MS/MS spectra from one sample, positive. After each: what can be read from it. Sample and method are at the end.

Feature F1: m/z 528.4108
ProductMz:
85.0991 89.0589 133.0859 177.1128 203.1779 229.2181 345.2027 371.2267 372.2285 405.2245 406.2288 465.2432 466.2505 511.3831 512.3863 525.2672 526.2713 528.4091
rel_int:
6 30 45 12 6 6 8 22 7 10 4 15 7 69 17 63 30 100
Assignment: C26H58NO9+; most likely C26H54O9 as [M+NH4]+. No structure assigned. Class: Organooxygen compounds. Estimated probability 0.99. It comes off at 5.9 min.
Possible structures for C26H54O9 [M+NH4]+ (probability): CCCCCCCCCCOCCOCCOCCOCCOCCOCCOCCOCCO 0.45 | CC(C)CCCCCCCOCCOCCOCCOCCOCCOCCOCCOCCO 0.05 | CCCCCC(CCC)COCCOCCOCCOCCOCCOCCOCCOCCO 0.04 | none of these 0.46
Peaks: 528.4091 precursor | 511.3831 C26H55O9+ (loss of NH3) | 371.2267 C16H35O9+ (loss of C10H23N) | 203.1779 C15H23+ | 133.0859 C6H13O3+ | 89.0589 C4H9O2+

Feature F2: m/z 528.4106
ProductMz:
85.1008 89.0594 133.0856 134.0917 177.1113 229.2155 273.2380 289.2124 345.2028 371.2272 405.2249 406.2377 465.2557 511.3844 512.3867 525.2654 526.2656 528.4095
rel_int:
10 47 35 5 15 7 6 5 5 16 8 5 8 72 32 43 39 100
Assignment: C26H58NO9+; most likely C26H54O9 as [M+NH4]+. No structure assigned. Class: Organooxygen compounds. Estimated probability 0.97. It comes off at 5.9 min.
Possible structures for C26H54O9 [M+NH4]+ (probability): CCCCCCCCCCOCCOCCOCCOCCOCCOCCOCCOCCO 0.45 | CC(C)CCCCCCCOCCOCCOCCOCCOCCOCCOCCOCCO 0.05 | CCCCCC(CCC)COCCOCCOCCOCCOCCOCCOCCOCCO 0.04 | none of these 0.46
Peaks: 528.4095 precursor | 511.3844 C26H55O9+ (loss of NH3) | 371.2272 C16H35O9+ (loss of C10H23N) | 229.2155 C14H29O2+ | 133.0856 C6H13O3+ | 89.0594 C4H9O2+ | 85.1008 C6H13+

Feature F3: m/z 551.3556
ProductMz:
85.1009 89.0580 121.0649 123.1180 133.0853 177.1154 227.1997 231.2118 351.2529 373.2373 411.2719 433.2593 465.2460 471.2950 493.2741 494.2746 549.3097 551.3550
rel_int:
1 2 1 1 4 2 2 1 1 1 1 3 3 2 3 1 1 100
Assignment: Composition C29H52NaO8+; not identified further. This ion alone may not settle the call. Estimated probability 0.90. It comes off at 6.4 min.
Peaks: 551.3550 precursor | 493.2741 C25H42NaO8+ (loss of C4H10) | 471.2950 C25H43O8+ (loss of C4H9Na) | 465.2460 C23H38NaO8+ (loss of C6H14) | 351.2529 C21H35O4+ | 227.1997 C14H27O2+ | 121.0649 C8H9O+ | 85.1009 C6H13+

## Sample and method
Source: Homo sapiens
Mass spectrometer: maXis
Study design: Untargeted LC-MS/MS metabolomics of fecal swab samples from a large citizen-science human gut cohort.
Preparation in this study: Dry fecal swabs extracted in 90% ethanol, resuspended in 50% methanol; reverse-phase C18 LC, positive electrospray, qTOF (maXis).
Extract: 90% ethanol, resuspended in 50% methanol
Material: feces
Clinical group: healthy
Data set: AmericanGut3K dataset
